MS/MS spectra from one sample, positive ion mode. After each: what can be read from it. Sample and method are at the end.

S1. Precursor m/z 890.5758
large, above 50% of base peak | 613.5188 [C40H69O4+]
medium, 10-50% | 873.5502 [C46H82O13P+ (loss of NH3)]	890.5765 [C46H85NO13P+ (precursor)]
small, below 10% | 327.2891 [C20H39O3+]
Assignment: Ion C46H85NO13P+, likely [M+NH4]+ of C46H81O13P; structure open. Likely class: Glycerophospholipids. Confidence 0.99. tR 5.6 min.

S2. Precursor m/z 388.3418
large, above 50% of base peak | 371.3146 [C22H43O4+ (loss of NH3)]
medium, 10-50% | 129.0540 [C6H9O3+]	259.1884	241.1793	388.3416 [C22H46NO4+ (precursor)]	147.0647 [C6H11O4+]	111.0446 [C6H7O2+]
small, below 10% | 101.0596 [C5H9O2+]	371.2332	71.0874
Assignment: The ion is C22H46NO4+. Likely class: Fatty Acyls. Confidence 1.00. tR 3.6 min.

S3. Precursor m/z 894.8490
large, above 50% of base peak | 894.8472 [C56H112NO6+ (precursor)]	607.5648 [C39H75O4+]
medium, 10-50% | 579.5333 [C37H71O4+]
Assignment: Ion C56H112NO6+, likely [M+NH4]+ of C56H108O6; structure open. Likely class: Glycerolipids. Confidence 0.99. tR 11.1 min.

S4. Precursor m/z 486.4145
large, above 50% of base peak | 469.3877 [C28H53O5+ (loss of NH3)]	486.4140 [C28H56NO5+ (precursor)]
medium, 10-50% | 253.2880 [C18H37+]	353.3044 [C22H41O3+]	199.0957 [C10H15O4+]
small, below 10% | 71.0868	85.1014 [C6H13+]	169.1946 [C12H25+]	155.1783	183.2097 [C13H27+]	57.0719	101.0237	141.1632	127.1488	99.1163	451.4138	197.2247	113.1331
Assignment: Ion C28H56NO5+, likely [M+NH4]+ of C28H52O5; structure open. Confidence 0.97. tR 5.9 min.

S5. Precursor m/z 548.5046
large, above 50% of base peak | 548.5024 [C35H66NO3+ (precursor)]	475.4142 [C31H55O3+ (loss of C4H11N)]	419.3525 [C27H47O3+]
medium, 10-50% | 149.0589 [C9H9O2+]	167.0694 [C9H11O3+]	531.4769 [C35H63O3+ (loss of NH3)]	107.0487 [C7H7O+]
small, below 10% | 163.1127	205.1182
Assignment: The ion is C35H66NO3+. Likely class: Fatty Acyls. Confidence 1.00. tR 8.2 min.

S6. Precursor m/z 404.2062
large, above 50% of base peak | 387.1814 [C22H27O6+ (loss of NH3)]
medium, 10-50% | 105.0705 [C8H9+]	404.2068 [C22H30NO6+ (precursor)]	121.0645 [C8H9O+]	267.1218 [C14H19O5+]
small, below 10% | 147.0655 [C6H11O4+]	369.1706	281.1023	129.0547	69.0357	93.0697
Assignment: Ion C22H30NO6+, likely [M+NH4]+ of C22H26O6; structure open. Confidence 0.99. tR 0.7 min.
Possible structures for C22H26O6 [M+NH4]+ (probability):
  Cc1ccc(C2OC3COC(c4ccc(C)cc4)OC3C(C(O)CO)O2)cc1 0.47
  Cc1cccc(C2OC3COC(c4cccc(C)c4)OC3C(C(O)CO)O2)c1 0.06
  Cc1ccccc1C1OC2COC(c3ccccc3C)OC2C(C(O)CO)O1 0.05
  Cc1ccc(C2OCC(C3OC(c4ccc(C)cc4)OC3C(O)CO)O2)cc1 0.04
  not listed 0.38

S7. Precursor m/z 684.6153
large, above 50% of base peak | 684.6138 [C41H82NO6+ (precursor)]
medium, 10-50% | 467.4090 [C29H55O4+]	439.3788 [C27H51O4+]	523.4691	383.3127	411.3453 [C25H47O4+]
small, below 10% | 495.4408 [C31H59O4+]	667.4705	580.5352	551.5065	429.0940	411.3131	183.1768
Assignment: [M+NH4]+ of TG 38:0, C41H78O6 (rule-based lipid annotation). Only the total of carbons and double bonds is known. tR 9.2 min.

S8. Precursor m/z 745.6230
large, above 50% of base peak | 745.6207 [C42H86N2O6P+ (precursor)]
medium, 10-50% | 604.5405 [C35H75NO4P+]	184.0716	604.5202
small, below 10% | 603.5209 [C34H72N2O4P+]	603.5366
Assignment: Ion C42H86N2O6P+, likely [M+H]+ of C42H85N2O6P; structure open. Likely class: Sphingolipids. Confidence 0.93. tR 6.9 min.

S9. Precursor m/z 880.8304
large, above 50% of base peak | 880.8306 [C55H110NO6+ (precursor)]	593.5484 [C38H73O4+]
medium, 10-50% | 579.5316
small, below 10% | 607.5644 [C39H75O4+]
Assignment: Ion C55H110NO6+, likely [M+NH4]+ of C55H106O6; structure open. Likely class: Glycerolipids. Confidence 1.00. tR 11.0 min.

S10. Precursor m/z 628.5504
large, above 50% of base peak | 628.5488 [C37H74NO6+ (precursor)]
medium, 10-50% | 411.3495	467.4127	383.3150 [C23H43O4+]	355.2904
small, below 10% | 495.4439 [C34H57NO+•]	439.3719	309.2876	611.3732	439.3929	350.3398	611.3943	555.3009	523.4692	523.4547	611.3543	611.4765	183.1709
Assignment: Precursor ion composition C37H74NO6+; no structure assigned. tR 8.3 min.

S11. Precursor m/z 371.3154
large, above 50% of base peak | 371.3162 [C22H43O4+ (precursor)]	129.0540 [C6H9O3+]
medium, 10-50% | 259.1902 [C14H27O4+]	111.0442 [C6H7O2+]	147.0629	241.1801 [C14H25O3+]	101.0588 [C5H9O2+]	59.0626
small, below 10% | 83.0507	57.0727	71.0868	55.0574	268.9945	88.1106
Assignment: The ion is C22H43O4+. This ion alone may not settle the call. Confidence 0.95. tR 3.4 min.

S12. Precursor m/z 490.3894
large, above 50% of base peak | 490.3879 [C30H52NO4+ (precursor)]
medium, 10-50% | 100.1120 [C6H14N+]
small, below 10% | 149.0187	327.2695	55.0566
Assignment: The ion is C30H52NO4+. Confidence 0.95. tR 6.4 min.
Possible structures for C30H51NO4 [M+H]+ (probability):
  CC(CCC(=O)NC1CCCCC1)C1CCC2C3C(O)CC4CC(O)CCC4(C)C3CC(O)C12C 0.06
  CCOC(=O)C1CCC2C3CCC4CC(O)C(OCC)CC4(C)C3C(NC3CCCCC3)CC12C 0.04
  CC1CCCN(C(=O)CCC(C)C2CCC3C4C(O)CC5CC(O)CCC5(C)C4CC(O)C23C)C1 0.04
  not listed 0.86

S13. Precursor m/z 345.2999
large, above 50% of base peak | 327.2889 [C20H39O3+ (loss of H2O)]
medium, 10-50% | 345.3004 [C20H41O4+ (precursor)]	253.2519 [C17H33O+ (loss of C3H8O3)]
small, below 10% | 328.0815	271.2631 [C17H35O2+ (loss of C3H6O2)]	57.0724	95.0857	71.0867	109.1011	85.1017	285.1672	81.0705
Assignment: The ion is C20H41O4+. Likely class: Glycerolipids. Confidence 1.00. tR 3.2 min.

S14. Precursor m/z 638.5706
large, above 50% of base peak | 603.5356 [C39H71O4+ (loss of H2O + NH3)]
medium, 10-50% | 638.5768 [C39H76NO5+ (precursor)]	339.2910 [C24H37N+•]
small, below 10% | 621.5519	571.5536	601.6113
Assignment: Ion C39H76NO5+, likely [M+NH4]+ of C39H72O5; structure open. Likely class: Glycerolipids. Confidence 0.98. tR 8.1 min.

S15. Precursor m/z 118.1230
large, above 50% of base peak | 86.0966 [C5H12N+ (loss of CH4O)]	118.1233 [C6H16NO+ (precursor)]
medium, 10-50% | 101.1215	58.0659 [C3H8N+ (loss of C3H8O)]
small, below 10% | 100.1125 [C6H14N+ (loss of H2O)]	72.0824	74.0607	59.0751
Assignment: The ion is C6H16NO+. Confidence 1.00. tR 0.4 min.
Possible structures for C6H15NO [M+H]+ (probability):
  N,N-diethylethanamine oxide, CC[N+]([O-])(CC)CC 0.11
  not listed 0.89

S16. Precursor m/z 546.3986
large, above 50% of base peak | 546.3994 [C29H56NO8+ (precursor)]
medium, 10-50% | 529.3734 [C29H53O8+ (loss of NH3)]
small, below 10% | 291.2319 [C19H31O2+]	403.2364	247.2106	133.0858	165.0893	335.2541	359.2053	177.1147	121.0654
Assignment: Ion C29H56NO8+, likely [M+NH4]+ of C29H52O8; structure open. Likely class: Benzene and substituted derivatives. Confidence 0.98. tR 11.7 min.
Possible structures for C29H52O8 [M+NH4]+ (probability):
  CCCCCCC(C)(C)c1ccc(OCCOCCOCCOCCOCCOCCOCCO)cc1 0.31
  CCCCCCCCCc1ccc(OCCOCCOCCOCCOCCOCCOCCO)cc1 0.15
  CCC(C)CCC(CC)c1ccc(OCCOCCOCCOCCOCCOCCOCCO)cc1 0.05
  CC(C)CCCCCCc1ccc(OCCOCCOCCOCCOCCOCCOCCO)cc1 0.04
  not listed 0.45

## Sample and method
Study design: Lipidomics of HuH-7_Lok liver cells with stable overexpression of NAFLD-associated genes (TM6SF2 wild type and E167K variant) or antisense knockdown, grown in delipidated serum medium and loaded with oleic acid. The design compares variant and wild-type overexpression with vector controls, and knockdown with scrambled controls.
Material: lipid standards
Method: positive mode QTOF
Run type: standard
Title: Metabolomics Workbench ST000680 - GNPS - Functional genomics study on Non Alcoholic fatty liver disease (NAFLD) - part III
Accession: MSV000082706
